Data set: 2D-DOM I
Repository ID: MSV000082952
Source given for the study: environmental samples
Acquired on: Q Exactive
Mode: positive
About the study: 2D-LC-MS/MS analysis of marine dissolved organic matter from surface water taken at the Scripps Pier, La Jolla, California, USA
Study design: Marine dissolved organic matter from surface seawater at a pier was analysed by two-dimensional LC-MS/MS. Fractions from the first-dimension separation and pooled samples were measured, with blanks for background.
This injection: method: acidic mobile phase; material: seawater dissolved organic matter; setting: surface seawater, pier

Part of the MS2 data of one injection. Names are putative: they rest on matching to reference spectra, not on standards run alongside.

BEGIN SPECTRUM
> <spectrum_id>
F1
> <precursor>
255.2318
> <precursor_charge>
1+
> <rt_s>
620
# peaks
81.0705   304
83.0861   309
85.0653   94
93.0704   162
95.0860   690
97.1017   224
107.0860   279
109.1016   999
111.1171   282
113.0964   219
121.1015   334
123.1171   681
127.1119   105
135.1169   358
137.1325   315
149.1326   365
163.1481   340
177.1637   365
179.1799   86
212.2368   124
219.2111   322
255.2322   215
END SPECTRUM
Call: The ion is C16H31O2+.
Annotated peaks: 255.2322 = C16H31O2+ (precursor) | 219.2111 = C16H27+ | 179.1799 = C13H23+ | 177.1637 = C13H21+ | 137.1325 = C10H17+ | 135.1169 = C10H15+ | 127.1119 = C8H15O+ | 123.1171 = C9H15+ | 121.1015 = C9H13+ | 113.0964 = C7H13O+ | 111.1171 = C8H15+ | 109.1016 = C8H13+ | 107.0860 = C8H11+ | 97.1017 = C7H13+ | 95.0860 = C7H11+ | 93.0704 = C7H9+ | 85.0653 = C5H9O+ | 83.0861 = C6H11+ | 81.0705 = C6H9+

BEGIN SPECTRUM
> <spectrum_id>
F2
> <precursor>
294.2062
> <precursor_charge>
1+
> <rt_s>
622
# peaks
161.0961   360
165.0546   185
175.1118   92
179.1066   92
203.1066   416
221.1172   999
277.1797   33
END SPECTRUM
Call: The ion is C17H28NO3+.
Annotated peaks: 221.1172 = C13H17O3+ | 179.1066 = C11H15O2+ | 175.1118 = C12H15O+ | 165.0546 = C9H9O3+ | 161.0961 = C11H13O+

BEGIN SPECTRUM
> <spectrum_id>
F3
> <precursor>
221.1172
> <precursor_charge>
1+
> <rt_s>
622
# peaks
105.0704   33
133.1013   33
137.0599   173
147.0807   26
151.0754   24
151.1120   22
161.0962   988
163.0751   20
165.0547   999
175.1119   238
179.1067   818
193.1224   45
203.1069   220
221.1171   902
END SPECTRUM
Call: The ion is C13H17O3+.
Annotated peaks: 221.1171 = C13H17O3+ (precursor) | 203.1069 = C13H15O2+ | 193.1224 = C12H17O2+ | 179.1067 = C11H15O2+ | 175.1119 = C12H15O+ | 165.0547 = C9H9O3+ | 161.0962 = C11H13O+ | 137.0599 = C8H9O2+

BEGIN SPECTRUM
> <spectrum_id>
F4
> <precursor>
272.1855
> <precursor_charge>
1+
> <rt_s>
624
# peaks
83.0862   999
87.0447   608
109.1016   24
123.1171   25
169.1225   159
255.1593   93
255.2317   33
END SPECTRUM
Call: The ion is C14H26NO4+.
Annotated peaks: 255.1593 = C14H23O4+ | 169.1225 = C10H17O2+ | 87.0447 = C4H7O2+ | 83.0862 = C6H11+

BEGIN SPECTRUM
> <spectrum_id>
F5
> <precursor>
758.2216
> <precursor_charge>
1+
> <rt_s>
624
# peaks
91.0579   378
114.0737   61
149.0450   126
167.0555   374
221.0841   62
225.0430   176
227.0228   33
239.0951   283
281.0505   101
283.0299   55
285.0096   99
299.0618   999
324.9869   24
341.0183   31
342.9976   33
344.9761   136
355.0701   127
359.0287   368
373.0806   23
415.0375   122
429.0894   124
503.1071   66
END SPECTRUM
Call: Unassigned.

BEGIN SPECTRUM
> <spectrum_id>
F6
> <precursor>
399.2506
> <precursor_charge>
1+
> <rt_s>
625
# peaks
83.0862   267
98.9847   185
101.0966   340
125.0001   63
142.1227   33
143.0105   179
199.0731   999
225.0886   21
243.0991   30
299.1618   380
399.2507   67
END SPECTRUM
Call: [M+H]+ of Tri(butoxyethyl)phosphate (C18H39O7P); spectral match. CCCCOCCOP(=O)(OCCOCCCC)OCCOCCCC.
Annotated peaks: 399.2507 = C18H40O7P+ (precursor) | 299.1618 = C12H28O6P+ from *OP(=O)(OCCOCCCC)OCCOCCCC | 243.0991 = C8H20O6P+ | 225.0886 = C8H18O5P+ | 199.0731 = C6H16O5P+ | 143.0105 = C2H8O5P+ | 125.0001 = C2H6O4P+ | 101.0966 = C6H13O+ from *CCOCCCC | 98.9847 = H4O4P+ | 83.0862 = C6H11+

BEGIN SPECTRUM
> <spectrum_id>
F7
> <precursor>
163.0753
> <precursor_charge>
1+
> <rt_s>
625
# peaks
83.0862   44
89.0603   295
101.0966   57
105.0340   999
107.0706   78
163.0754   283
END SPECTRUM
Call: The ion is C10H11O2+.
Annotated peaks: 163.0754 = C10H11O2+ (precursor) | 105.0340 = C7H5O+
Candidates for C10H10O2 [M+H]+, with the chance of each: 0.29 Benzoylacetone, CC(=O)CC(=O)c1ccccc1 | 0.10 Allyl benzoate, C=CCOC(=O)c1ccccc1 | 0.61 not listed

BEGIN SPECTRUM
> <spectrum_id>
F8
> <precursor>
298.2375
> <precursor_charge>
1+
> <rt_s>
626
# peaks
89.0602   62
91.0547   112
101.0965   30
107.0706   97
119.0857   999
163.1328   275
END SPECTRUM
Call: Likely formula C17H28O3 ([M+NH4]+, ion C17H32NO3+). Class: Benzene and substituted derivatives.
Annotated peaks: 163.1328 = C8H19O3+ | 119.0857 = C9H11+ | 107.0706 = C4H11O3+ | 91.0547 = C7H7+
Candidates for C17H28O3 [M+NH4]+, with the chance of each: 0.14 CCCCOCCOCCOC(C)(C)c1ccccc1 (in silico) | 0.86 not listed

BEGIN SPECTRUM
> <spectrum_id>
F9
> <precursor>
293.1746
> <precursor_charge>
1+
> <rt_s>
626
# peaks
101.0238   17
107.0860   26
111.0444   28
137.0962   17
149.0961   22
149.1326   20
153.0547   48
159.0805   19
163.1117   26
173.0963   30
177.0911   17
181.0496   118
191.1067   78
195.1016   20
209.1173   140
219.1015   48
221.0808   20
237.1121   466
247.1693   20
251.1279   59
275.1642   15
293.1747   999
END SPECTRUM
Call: The ion is C17H25O4+.
Annotated peaks: 293.1747 = C17H25O4+ (precursor) | 251.1279 = C14H19O4+ | 247.1693 = C16H23O2+ | 237.1121 = C13H17O4+ | 221.0808 = C12H13O4+ | 219.1015 = C13H15O3+ | 209.1173 = C12H17O3+ | 195.1016 = C11H15O3+ | 191.1067 = C12H15O2+ | 181.0496 = C9H9O4+ | 173.0963 = C12H13O+ | 163.1117 = C11H15O+ | 159.0805 = C11H11O+ | 153.0547 = C8H9O3+ | 149.1326 = C11H17+ | 149.0961 = C10H13O+ | 111.0444 = C6H7O2+ | 107.0860 = C8H11+

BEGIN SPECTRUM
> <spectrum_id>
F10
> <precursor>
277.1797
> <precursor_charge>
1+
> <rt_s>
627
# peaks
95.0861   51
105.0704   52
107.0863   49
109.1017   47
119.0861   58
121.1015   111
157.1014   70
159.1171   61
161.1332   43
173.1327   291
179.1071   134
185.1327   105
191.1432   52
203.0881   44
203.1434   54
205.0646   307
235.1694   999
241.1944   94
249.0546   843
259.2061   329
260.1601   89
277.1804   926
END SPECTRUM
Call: The ion is C17H25O3+.
Annotated peaks: 277.1804 = C17H25O3+ (precursor) | 235.1694 = C15H23O2+ | 203.1434 = C14H19O+ | 191.1432 = C13H19O+ | 185.1327 = C14H17+ | 179.1071 = C11H15O2+ | 173.1327 = C13H17+ | 161.1332 = C12H17+ | 159.1171 = C12H15+ | 157.1014 = C12H13+ | 121.1015 = C9H13+ | 119.0861 = C9H11+ | 109.1017 = C8H13+ | 107.0863 = C8H11+ | 105.0704 = C8H9+ | 95.0861 = C7H11+

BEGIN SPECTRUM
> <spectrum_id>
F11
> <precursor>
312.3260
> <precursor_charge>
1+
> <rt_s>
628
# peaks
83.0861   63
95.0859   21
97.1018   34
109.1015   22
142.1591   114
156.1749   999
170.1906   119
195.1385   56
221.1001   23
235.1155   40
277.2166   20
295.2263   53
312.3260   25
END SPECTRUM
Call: The ion is C20H42NO+.
Annotated peaks: 312.3260 = C20H42NO+ (precursor) | 170.1906 = C11H24N+ | 156.1749 = C10H22N+ | 142.1591 = C9H20N+ | 83.0861 = C6H11+

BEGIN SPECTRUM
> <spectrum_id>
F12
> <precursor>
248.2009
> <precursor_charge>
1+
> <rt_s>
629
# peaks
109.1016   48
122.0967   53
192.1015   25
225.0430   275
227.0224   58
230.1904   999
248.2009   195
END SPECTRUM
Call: Likely formula C16H25NO ([M+H]+, ion C16H26NO+).
Annotated peaks: 248.2009 = C16H26NO+ (precursor) | 230.1904 = C16H24N+ | 122.0967 = C8H12N+ | 109.1016 = C8H13+

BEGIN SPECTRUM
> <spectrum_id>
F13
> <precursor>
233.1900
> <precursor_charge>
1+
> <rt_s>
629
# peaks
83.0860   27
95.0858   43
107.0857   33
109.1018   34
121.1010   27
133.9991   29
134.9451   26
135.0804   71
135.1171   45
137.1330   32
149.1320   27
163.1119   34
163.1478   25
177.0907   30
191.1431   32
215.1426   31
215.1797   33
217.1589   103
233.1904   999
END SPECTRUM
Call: The ion is C16H25O+.
Annotated peaks: 233.1904 = C16H25O+ (precursor) | 217.1589 = C15H21O+ | 215.1797 = C16H23+ | 191.1431 = C13H19O+ | 163.1478 = C12H19+ | 163.1119 = C11H15O+ | 149.1320 = C11H17+ | 137.1330 = C10H17+ | 135.1171 = C10H15+ | 135.0804 = C9H11O+ | 121.1010 = C9H13+ | 109.1018 = C8H13+ | 107.0857 = C8H11+ | 95.0858 = C7H11+ | 83.0860 = C6H11+

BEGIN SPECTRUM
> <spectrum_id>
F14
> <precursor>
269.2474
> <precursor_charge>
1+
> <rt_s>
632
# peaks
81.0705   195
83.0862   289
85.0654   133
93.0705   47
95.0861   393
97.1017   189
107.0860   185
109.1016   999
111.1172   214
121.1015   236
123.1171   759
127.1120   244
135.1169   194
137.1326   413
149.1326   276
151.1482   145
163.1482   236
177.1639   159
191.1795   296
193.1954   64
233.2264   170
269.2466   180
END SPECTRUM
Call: Likely formula C17H32O2 ([M+H]+, ion C17H33O2+).
Annotated peaks: 269.2466 = C17H33O2+ (precursor) | 233.2264 = C17H29+ | 193.1954 = C14H25+ | 191.1795 = C14H23+ | 151.1482 = C11H19+ | 137.1326 = C10H17+ | 135.1169 = C10H15+ | 127.1120 = C8H15O+ | 123.1171 = C9H15+ | 121.1015 = C9H13+ | 111.1172 = C8H15+ | 109.1016 = C8H13+ | 107.0860 = C8H11+ | 97.1017 = C7H13+ | 95.0861 = C7H11+ | 93.0705 = C7H9+ | 85.0654 = C5H9O+ | 83.0862 = C6H11+ | 81.0705 = C6H9+

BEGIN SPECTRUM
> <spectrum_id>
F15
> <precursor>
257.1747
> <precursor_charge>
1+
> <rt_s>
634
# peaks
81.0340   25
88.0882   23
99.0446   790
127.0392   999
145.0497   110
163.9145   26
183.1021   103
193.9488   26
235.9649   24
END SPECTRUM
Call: Likely formula C14H24O4 ([M+H]+, ion C14H25O4+).
Annotated peaks: 183.1021 = C10H15O3+ | 145.0497 = C6H9O4+ | 127.0392 = C6H7O3+ | 99.0446 = C5H7O2+

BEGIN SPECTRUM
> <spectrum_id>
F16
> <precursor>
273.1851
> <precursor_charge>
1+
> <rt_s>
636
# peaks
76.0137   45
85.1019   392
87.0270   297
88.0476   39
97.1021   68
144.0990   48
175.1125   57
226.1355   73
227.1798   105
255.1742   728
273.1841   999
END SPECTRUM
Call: The ion is C18H25O2+.
Annotated peaks: 273.1841 = C18H25O2+ (precursor) | 255.1742 = C18H23O+ | 227.1798 = C17H23+ | 226.1355 = C16H18O+• | 175.1125 = C12H15O+ | 97.1021 = C7H13+ | 85.1019 = C6H13+

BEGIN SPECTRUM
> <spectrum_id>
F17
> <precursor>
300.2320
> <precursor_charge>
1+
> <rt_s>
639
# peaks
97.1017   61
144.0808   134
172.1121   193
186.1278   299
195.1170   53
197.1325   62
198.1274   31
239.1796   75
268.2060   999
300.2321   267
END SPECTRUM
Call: Likely formula C20H29NO ([M+H]+, ion C20H30NO+).
Annotated peaks: 300.2321 = C20H30NO+ (precursor) | 268.2060 = C19H26N+ | 239.1796 = C18H23+ | 197.1325 = C15H17+ | 186.1278 = C13H16N+ | 172.1121 = C12H14N+ | 144.0808 = C10H10N+ | 97.1017 = C7H13+
Candidates for C20H29NO [M+H]+, with the chance of each: 0.07 CON=C1c2cc(C(C)C)ccc2C2(C)CCCC(C)(C)C12 | 0.04 CON=C1CC2C(C)CCCC2(C)c2ccc(C(C)C)cc21 (in silico) | 0.89 not listed

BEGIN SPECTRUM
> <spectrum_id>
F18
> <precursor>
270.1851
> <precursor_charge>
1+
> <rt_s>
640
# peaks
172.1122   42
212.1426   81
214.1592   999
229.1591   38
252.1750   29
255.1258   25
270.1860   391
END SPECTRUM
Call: Likely formula C18H23NO ([M+H]+, ion C18H24NO+). Class: Indoles and derivatives.
Annotated peaks: 270.1860 = C18H24NO+ (precursor) | 214.1592 = C15H20N+ | 172.1122 = C12H14N+

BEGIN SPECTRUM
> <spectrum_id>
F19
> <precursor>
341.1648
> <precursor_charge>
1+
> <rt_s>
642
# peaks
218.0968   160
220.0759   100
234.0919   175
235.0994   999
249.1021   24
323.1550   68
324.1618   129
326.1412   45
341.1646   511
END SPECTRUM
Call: The ion is C23H21N2O+.
Annotated peaks: 341.1646 = C23H21N2O+ (precursor) | 324.1618 = C23H20N2+• | 323.1550 = C23H19N2+ | 235.0994 = C16H13NO+• | 234.0919 = C16H12NO+ | 220.0759 = C15H10NO+ | 218.0968 = C16H12N+

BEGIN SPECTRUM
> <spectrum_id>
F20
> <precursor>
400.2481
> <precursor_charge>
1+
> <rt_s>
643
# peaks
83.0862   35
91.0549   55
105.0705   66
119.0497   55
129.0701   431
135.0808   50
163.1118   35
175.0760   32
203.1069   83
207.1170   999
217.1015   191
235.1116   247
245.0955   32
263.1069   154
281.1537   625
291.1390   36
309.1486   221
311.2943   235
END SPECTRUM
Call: Likely formula C24H30O4 ([M+NH4]+, ion C24H34NO4+).
Annotated peaks: 281.1537 = C19H21O2+ | 217.1015 = C17H13+ | 207.1170 = C16H15+ | 203.1069 = C13H15O2+ | 135.0808 = C9H11O+ | 129.0701 = C10H9+ | 119.0497 = C8H7O+ | 105.0705 = C8H9+ | 91.0549 = C7H7+

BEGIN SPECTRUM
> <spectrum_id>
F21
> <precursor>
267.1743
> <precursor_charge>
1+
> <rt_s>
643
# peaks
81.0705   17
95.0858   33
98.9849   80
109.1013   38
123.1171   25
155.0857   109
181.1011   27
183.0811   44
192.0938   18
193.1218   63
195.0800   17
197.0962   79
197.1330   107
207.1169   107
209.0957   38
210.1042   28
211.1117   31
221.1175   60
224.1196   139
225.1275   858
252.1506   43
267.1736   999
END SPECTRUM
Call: The ion is C19H23O+.
Annotated peaks: 267.1736 = C19H23O+ (precursor) | 225.1275 = C16H17O+ | 224.1196 = C16H16O+• | 209.0957 = C15H13O+ | 207.1169 = C16H15+ | 197.1330 = C15H17+ | 197.0962 = C14H13O+ | 183.0811 = C13H11O+ | 155.0857 = C12H11+ | 109.1013 = C8H13+

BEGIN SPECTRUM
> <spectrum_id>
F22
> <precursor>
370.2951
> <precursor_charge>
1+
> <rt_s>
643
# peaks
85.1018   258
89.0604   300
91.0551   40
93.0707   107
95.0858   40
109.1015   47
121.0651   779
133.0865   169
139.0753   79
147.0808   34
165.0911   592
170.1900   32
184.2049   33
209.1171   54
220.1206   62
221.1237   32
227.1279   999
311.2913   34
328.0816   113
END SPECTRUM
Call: Likely formula C21H36O4 ([M+NH4]+, ion C21H40NO4+). Class: Phenol ethers.
Annotated peaks: 227.1279 = C12H19O4+ | 165.0911 = C10H13O2+ | 139.0753 = C8H11O2+ | 121.0651 = C8H9O+ | 109.1015 = C8H13+ | 93.0707 = C7H9+ | 91.0551 = C7H7+ | 85.1018 = C6H13+
Candidates for C21H36O4 [M+NH4]+, with the chance of each: 0.29 CCCCCCC(C)(C)c1ccc(OCCOCCOCCO)cc1 | 0.71 not listed

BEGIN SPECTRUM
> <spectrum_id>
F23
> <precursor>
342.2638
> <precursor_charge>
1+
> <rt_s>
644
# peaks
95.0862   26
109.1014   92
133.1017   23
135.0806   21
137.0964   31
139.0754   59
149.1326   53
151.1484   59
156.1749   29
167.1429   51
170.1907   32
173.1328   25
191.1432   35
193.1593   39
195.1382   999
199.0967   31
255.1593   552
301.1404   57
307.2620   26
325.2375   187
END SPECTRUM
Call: The ion is C19H36NO4+.
Annotated peaks: 325.2375 = C19H33O4+ | 255.1593 = C14H23O4+ | 195.1382 = C12H19O2+ | 167.1429 = C11H19O+ | 151.1484 = C11H19+ | 149.1326 = C11H17+ | 139.0754 = C8H11O2+ | 109.1014 = C8H13+

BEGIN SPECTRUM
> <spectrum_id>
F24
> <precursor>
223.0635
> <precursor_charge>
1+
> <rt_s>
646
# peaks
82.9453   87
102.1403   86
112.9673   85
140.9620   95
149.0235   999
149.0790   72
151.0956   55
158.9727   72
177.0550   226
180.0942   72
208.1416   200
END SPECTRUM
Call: No confident match or formula.

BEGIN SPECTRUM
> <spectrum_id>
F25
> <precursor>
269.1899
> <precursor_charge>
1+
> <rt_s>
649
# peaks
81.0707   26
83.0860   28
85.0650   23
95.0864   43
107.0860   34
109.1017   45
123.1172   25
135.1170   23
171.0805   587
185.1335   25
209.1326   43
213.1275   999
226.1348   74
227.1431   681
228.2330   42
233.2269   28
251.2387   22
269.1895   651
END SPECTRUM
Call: The ion is C19H25O+.
Annotated peaks: 269.1895 = C19H25O+ (precursor) | 227.1431 = C16H19O+ | 213.1275 = C15H17O+ | 209.1326 = C16H17+ | 171.0805 = C12H11O+ | 109.1017 = C8H13+ | 95.0864 = C7H11+
Candidates for C19H24O [M+H]+, with the chance of each: 0.11 CC1CCCC2(C)C1=CC(=O)c1cc(C(C)C)ccc12 | 0.89 not listed
